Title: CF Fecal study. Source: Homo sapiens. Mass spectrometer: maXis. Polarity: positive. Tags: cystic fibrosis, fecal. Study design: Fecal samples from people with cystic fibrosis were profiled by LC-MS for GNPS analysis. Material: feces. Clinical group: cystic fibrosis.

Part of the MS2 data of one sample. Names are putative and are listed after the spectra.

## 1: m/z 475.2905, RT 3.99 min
{"ions": [[475.290,14,"C25H39N4O5+ (precursor)"],[473.232,4],[376.218,3],[360.117,3],[331.140,5,"C16H19N4O4+ (loss of C9H20O)"],[312.224,4],[279.166,6,"C10H23N4O5+ (loss of C15H16)"],[268.144,3],[267.213,3],[265.155,11,"C14H21N2O3+"],[263.139,4],[247.146,5],[231.162,6],[230.156,20],[229.155,100,"C11H21N2O3+"],[229.120,3],[219.148,8,"C13H19N2O+"],[215.137,7],[213.158,9],[189.122,5],[185.162,4],[183.149,4],[171.152,3],[167.091,6,"C6H15O5+"],[165.100,3],[154.088,4],[149.059,5,"C9H9O2+"],[132.099,3],[129.100,3],[128.105,3],[120.079,13]]}
## 2: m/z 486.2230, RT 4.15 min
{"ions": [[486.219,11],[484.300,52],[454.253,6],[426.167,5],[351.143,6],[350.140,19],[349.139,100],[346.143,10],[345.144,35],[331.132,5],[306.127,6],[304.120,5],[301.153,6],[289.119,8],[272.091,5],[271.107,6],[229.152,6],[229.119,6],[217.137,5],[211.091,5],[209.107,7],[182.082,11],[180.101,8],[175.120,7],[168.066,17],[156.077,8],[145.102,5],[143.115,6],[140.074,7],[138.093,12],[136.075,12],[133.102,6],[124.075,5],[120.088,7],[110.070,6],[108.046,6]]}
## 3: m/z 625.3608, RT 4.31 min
{"ions": [[625.361,63,"C34H49N4O7+ (precursor)"],[623.340,2],[622.028,7],[595.340,5],[594.337,22],[593.334,68,"C33H45N4O6+ (loss of CH4O)"],[591.318,3],[470.256,4],[469.252,29],[468.250,100,"C26H34N3O5+ (loss of C8H15NO2)"],[467.240,3],[466.236,3],[450.239,2],[408.229,3],[346.179,3],[345.176,15],[344.174,76,"C22H22N3O+"],[343.166,26,"C19H23N2O4+"],[330.153,3],[329.150,7,"C18H21N2O4+"],[303.170,3],[302.156,6],[301.155,24,"C17H21N2O3+"],[289.155,6,"C16H21N2O3+"],[285.160,3],[245.129,2],[180.102,4],[126.091,2]]}
## 4: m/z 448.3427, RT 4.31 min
{"ions": [[448.343,26,"C27H46NO4+ (precursor)"],[432.338,6],[431.334,34],[430.331,100,"C27H44NO3+ (loss of H2O)"],[429.316,3],[428.316,4],[412.321,2],[325.153,13],[310.131,3],[273.221,6,"C19H29O+ (loss of C8H17NO3)"],[255.210,4],[161.134,6],[159.116,3],[156.102,3],[147.116,2],[145.102,2],[140.106,2],[128.071,11,"C6H10NO2+"]]}
## 5: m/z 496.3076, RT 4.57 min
{"ions": [[496.308,100,"C27H46NO5S+ (precursor)"],[480.276,2,"C26H42NO5S+ (loss of CH4)"],[476.294,2],[457.215,2],[417.353,3],[416.405,2],[416.352,12,"C27H46NO2+ (loss of SO3)"],[400.345,3],[399.345,11],[398.342,28,"C27H44NO+ (loss of H2O4S)"],[381.330,2],[380.331,9],[353.175,6],[304.189,3,"C18H26NO3+ (loss of C9H20O2S)"],[257.221,2],[256.215,2],[255.210,13,"C19H27+"],[229.197,2,"C14H29S+"],[215.175,2],[205.046,2],[201.162,2],[171.116,3,"C13H15+"],[162.133,3],[161.133,15,"C12H17+"],[159.120,2,"C9H19S+"],[150.133,2],[147.115,2],[145.100,2],[133.066,2],[131.084,2],[126.129,3,"C8H16N+"],[121.099,2],[119.086,2,"C9H11+"],[114.093,2],[107.086,2,"C8H11+"],[105.072,3]]}
## 6: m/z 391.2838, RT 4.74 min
{"ions": [[391.280,11,"C24H39O4+ (precursor)"],[389.268,13],[374.275,21],[373.273,81,"C24H37O3+ (loss of H2O)"],[371.257,17],[357.267,8],[356.266,21],[355.263,100,"C24H35O2+ (loss of 2 H2O)"],[354.248,7],[353.245,10],[337.254,21,"C24H33O+ (loss of 3 H2O)"],[247.170,9,"C16H23O2+ (loss of C8H16O2)"],[245.155,9,"C16H21O2+ (loss of C8H18O2)"],[239.178,10],[227.180,8,"C17H23+ (loss of C7H16O4)"],[225.166,7],[219.139,9,"C14H19O2+ (loss of C10H20O2)"],[213.162,11],[199.148,8,"C15H19+ (loss of C9H20O4)"],[187.147,9],[185.132,16,"C14H17+"],[175.147,13,"C13H19+"],[171.118,11],[163.110,7],[161.133,12,"C12H17+"],[159.115,11],[157.102,10,"C12H13+"],[147.118,18,"C11H15+"],[145.101,16,"C11H13+"],[143.086,7,"C11H11+"],[135.117,8,"C10H15+"],[133.101,22,"C10H13+"],[131.083,8],[119.085,15,"C9H11+"],[107.087,8],[105.068,8]]}
## 7: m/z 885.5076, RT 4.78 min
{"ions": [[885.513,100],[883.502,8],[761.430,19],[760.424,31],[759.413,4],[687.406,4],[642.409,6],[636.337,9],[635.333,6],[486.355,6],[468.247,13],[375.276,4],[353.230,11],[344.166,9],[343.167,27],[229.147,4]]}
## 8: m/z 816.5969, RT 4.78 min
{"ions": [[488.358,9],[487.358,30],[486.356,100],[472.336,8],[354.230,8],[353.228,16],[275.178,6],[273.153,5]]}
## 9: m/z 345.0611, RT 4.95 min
{"ions": [[345.061,100,"C17H13O8+ (precursor)"],[343.172,2],[333.054,1],[332.050,2],[331.042,7],[330.103,1],[330.038,61,"C16H10O8+•"],[329.029,7,"C16H9O8+ (loss of CH4)"],[318.036,2],[303.047,1],[302.041,6],[301.035,5,"C15H9O7+ (loss of C2H4O)"],[297.166,1],[285.041,3],[284.029,3],[274.045,3],[273.039,7,"C14H9O6+ (loss of C3H4O2)"],[272.027,3],[259.020,2],[257.044,2],[256.038,4],[245.044,2],[244.036,2],[232.036,3],[228.044,3],[227.028,1],[203.035,2],[193.013,1],[175.126,1],[165.016,3],[137.025,3]]}
## 10: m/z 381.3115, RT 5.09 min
{"ions": [[381.311,78,"C22H41N2O3+ (precursor)"],[365.306,7],[364.304,19],[363.300,100,"C22H39N2O2+ (loss of H2O)"],[347.274,3],[346.274,10,"C22H36NO2+ (loss of H2O + NH3)"],[318.281,2],[292.226,8,"C18H30NO2+ (loss of C4H11NO)"],[276.206,2],[275.199,6],[257.186,3],[247.205,3],[229.189,2],[201.126,3],[187.111,4],[180.104,2],[178.084,2],[177.092,2],[175.112,3],[165.090,4],[164.075,3],[163.111,4],[163.075,11,"C10H11O2+"],[159.115,4],[157.103,2],[151.076,12,"C9H11O2+"],[149.096,3],[147.081,5,"C10H11O+"],[135.080,10,"C9H11O+"],[133.100,4],[133.067,3],[129.067,2],[123.080,3],[121.064,2],[119.083,3],[107.050,3]]}
## 11: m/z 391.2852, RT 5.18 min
{"ions": [[373.272,48,"C24H37O3+ (loss of H2O)"],[371.261,7],[356.269,28],[355.322,7],[355.263,100,"C24H35O2+ (loss of 2 H2O)"],[337.255,7],[327.275,7],[313.217,5,"C21H29O2+ (loss of C3H10O2)"],[262.179,5],[259.168,8,"C17H23O2+ (loss of C7H16O2)"],[256.214,5],[255.211,6,"C19H27+ (loss of C5H12O4)"],[247.164,6],[245.150,11],[231.173,9,"C16H23O+ (loss of C8H16O3)"],[227.179,7,"C17H23+ (loss of C7H16O4)"],[213.162,19],[207.134,7],[201.162,6],[199.147,9,"C15H19+ (loss of C9H20O4)"],[187.152,7],[185.134,5],[181.125,6],[173.133,8,"C13H17+"],[171.116,12],[163.111,7,"C11H15O+"],[161.135,12],[159.117,8,"C12H15+"],[157.101,11,"C12H13+"],[147.115,9],[145.102,7,"C11H13+"],[143.086,6,"C11H11+"],[121.100,7],[119.086,13,"C9H11+"],[107.084,6],[95.082,5]]}
## 12: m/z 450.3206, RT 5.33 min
{"ions": [[434.289,7,"C25H40NO5+ (loss of CH4)"],[432.306,7],[416.303,9],[415.302,36],[414.301,100,"C26H40NO3+ (loss of 2 H2O)"],[357.274,5],[340.277,8],[339.267,15,"C24H35O+ (loss of C2H9NO4)"],[321.258,14,"C24H33+ (loss of C2H11NO5)"],[252.155,5],[245.188,5],[243.209,4,"C18H27+"],[243.174,5,"C17H23O+"],[231.174,11,"C16H23O+"],[229.194,5,"C17H25+"],[225.165,5],[215.181,7],[215.142,4,"C15H19O+"],[213.163,7,"C16H21+"],[211.149,7,"C16H19+"],[199.147,5],[197.130,4],[187.149,5,"C14H19+"],[185.131,5,"C14H17+"],[183.113,4],[173.132,7,"C13H17+"],[161.134,8],[159.116,6],[158.080,9,"C7H12NO3+"],[149.134,5],[149.098,4],[135.116,5,"C10H15+"],[133.102,6,"C10H13+"],[131.084,6],[119.088,11],[107.085,8,"C8H11+"]]}
## 13: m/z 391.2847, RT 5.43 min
{"ions": [[391.284,19,"C24H39O4+ (precursor)"],[375.281,4],[374.276,18],[373.274,100,"C24H37O3+ (loss of H2O)"],[356.267,18],[355.264,82,"C24H35O2+ (loss of 2 H2O)"],[337.253,17,"C24H33O+ (loss of 3 H2O)"],[328.271,9],[327.268,39,"C23H35O+ (loss of CH2O2 + H2O)"],[319.242,5,"C24H31+ (loss of H8O4)"],[309.257,19,"C23H33+ (loss of CH6O4)"],[259.170,4,"C17H23O2+ (loss of C7H16O2)"],[245.154,5,"C16H21O2+ (loss of C8H18O2)"],[227.178,5,"C17H23+ (loss of C7H16O4)"],[225.162,4],[215.180,9,"C16H23+ (loss of C8H16O4)"],[213.163,9,"C16H21+ (loss of C8H18O4)"],[201.164,13,"C15H21+ (loss of C9H18O4)"],[199.148,8,"C15H19+ (loss of C9H20O4)"],[187.148,7,"C14H19+"],[185.133,6,"C14H17+"],[173.133,7,"C13H17+"],[163.148,4,"C12H19+"],[161.132,14,"C12H17+"],[159.117,10,"C12H15+"],[157.100,4,"C12H13+"],[149.132,5,"C11H17+"],[147.117,16,"C11H15+"],[145.102,9,"C11H13+"],[135.116,6,"C10H15+"],[133.101,7,"C10H13+"],[131.085,6,"C10H11+"],[121.101,6,"C9H13+"],[119.085,8,"C9H11+"],[107.086,4,"C8H11+"],[105.070,4,"C8H9+"]]}
## 14: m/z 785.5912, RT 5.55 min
{"ions": [[393.299,3],[392.289,3],[391.285,6,"C24H39O4+"],[376.293,13],[375.290,34,"C24H39O3+"],[373.273,5,"C24H37O3+"],[359.286,3],[358.281,25],[357.279,100,"C24H37O2+"],[357.185,2],[355.261,7,"C24H35O2+"],[340.274,2],[339.266,9],[337.253,4],[243.210,3],[229.193,3],[215.180,4,"C16H23+"],[195.137,2],[175.148,6,"C13H19+"],[163.148,2],[149.133,3],[147.118,3],[135.118,3],[109.100,3]]}
## 15: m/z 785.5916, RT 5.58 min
{"ions": [[376.292,10],[375.290,40,"C24H39O3+"],[359.284,3],[358.283,22],[357.280,100,"C24H37O2+"],[340.271,4],[339.268,14,"C24H35O+"],[321.258,3],[261.184,3],[247.170,3],[235.170,2],[221.153,3],[215.180,3],[195.137,2],[175.147,2],[163.149,2],[161.132,4],[147.117,4,"C11H15+"],[135.116,5,"C10H15+"]]}
## 16: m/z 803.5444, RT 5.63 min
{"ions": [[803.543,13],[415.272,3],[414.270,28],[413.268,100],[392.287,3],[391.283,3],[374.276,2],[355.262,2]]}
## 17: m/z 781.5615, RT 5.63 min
{"ions": [[393.291,3],[392.288,28],[391.285,100,"C24H39O4+"],[374.277,8],[373.274,31,"C24H37O3+"],[356.267,10],[355.263,44,"C24H35O2+"],[338.257,4],[337.253,12,"C24H33O+"],[327.268,2],[311.265,2],[310.261,11],[309.258,46,"C23H33+"],[245.153,4],[215.179,3],[149.134,3],[145.101,5,"C11H13+"]]}
## 18: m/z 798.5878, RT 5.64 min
{"ions": [[798.586,3,"C48H80NO8+ (precursor)"],[781.556,2],[605.397,3],[413.267,50,"C26H37O4+"],[410.320,2],[409.314,13],[408.312,54,"C24H42NO4+"],[393.289,4],[392.288,25],[391.285,100,"C24H39O4+"],[374.277,14],[373.274,59,"C24H37O3+"],[357.270,2],[356.268,13],[355.264,45,"C24H35O2+"],[338.254,2],[337.253,12,"C24H33O+"],[327.268,2],[319.243,3],[310.261,8],[309.258,26,"C23H33+"],[245.152,2]]}

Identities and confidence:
1 (475.2905): C25H39N4O5+; most likely C25H38N4O5 as [M+H]+. No structure assigned.
Ranked candidates for C25H38N4O5 [M+H]+: CCC(C)C(NC(=O)C1CCCN1C(=O)C(Cc1ccccc1)NC(=O)C(N)C(C)C)C(=O)O (in silico) 0.12; CC(C)CC(NC(=O)C1CCCN1C(=O)C(Cc1ccccc1)NC(=O)C(N)C(C)C)C(=O)O (in silico) 0.05; none of these 0.83
2 (486.2230): Unknown.
3 (625.3608): C34H49N4O7+; most likely C34H48N4O7 as [M+H]+. No structure assigned. Class: Tetrapyrroles and derivatives. (p = 0.94)
4 (448.3427): Ion formula C27H46NO4+; adduct and structure open. Class: Steroids and steroid derivatives. (p = 1.00)
5 (496.3076): C27H46NO5S+; most likely C27H45NO5S as [M+H]+. No structure assigned. Class: Steroids and steroid derivatives.
Ranked candidates for C27H45NO5S [M+H]+: CC1CCC2(NC1)OC1CC3C4CCC5CC(OS(=O)(=O)O)CCC5(C)C4CCC3(C)C1C2C (in silico) 0.19; none of these 0.81
6 (391.2838): Ion formula C24H39O4+; adduct and structure open. Class: Steroids and steroid derivatives. (p = 1.00)
7 (885.5076): Not annotated.
8 (816.5969): Not annotated.
9 (345.0611): C17H13O8+; most likely C17H12O8 as [M+H]+. No structure assigned. Class: Flavonoids. (p = 0.97).
Ranked candidates for C17H12O8 [M+H]+: 5,3',4'-Trihydroxy-3-methoxy-6,7-methylenedioxyflavone, COc1c(-c2ccc(O)c(O)c2)oc2cc3c(c(O)c2c1=O)OCO3 0.48; Wharangin, COc1c(-c2ccc(O)c(O)c2)oc2c3c(cc(O)c2c1=O)OCO3 0.06; none of these 0.46
10 (381.3115): Tentative composition C22H41N2O3+.
11 (391.2852): Ion formula C24H39O4+; adduct and structure open. Class: Steroids and steroid derivatives.
12 (450.3206): Glycoursodeoxycholic acid, CC(CCC(=O)NCC(=O)O)C1CCC2C3C(O)CC4CC(O)CCC4(C)C3CCC12C or a close isomer (C26H43NO5, [M+H]+). Class: Steroids and steroid derivatives. (p = 0.92)
13 (391.2847): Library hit: 12-Ketolithocholic acid; C24H38O4; [M+H]+; CC(CCC(=O)O)C1CCC2C3CCC4CC(O)CCC4(C)C3CC(=O)C12C. (Lipids and lipid-like molecules > Steroids and steroid derivatives)
14 (785.5912): Ion formula C48H81O8+; adduct and structure open. Class: Steroids and steroid derivatives. (p = 1.00)
15 (785.5916): Ion formula C48H81O8+; adduct and structure open. Class: Steroids and steroid derivatives.
16 (803.5444): Ion formula C48H76NaO8+; adduct and structure open. Class: Steroids and steroid derivatives.
17 (781.5615): Ion formula C48H77O8+; adduct and structure open. Class: Steroids and steroid derivatives. (p = 1.00)
18 (798.5878): Ion formula C48H80NO8+; adduct and structure open. Another ion of the same compound would help confirm this. (p = 0.92)
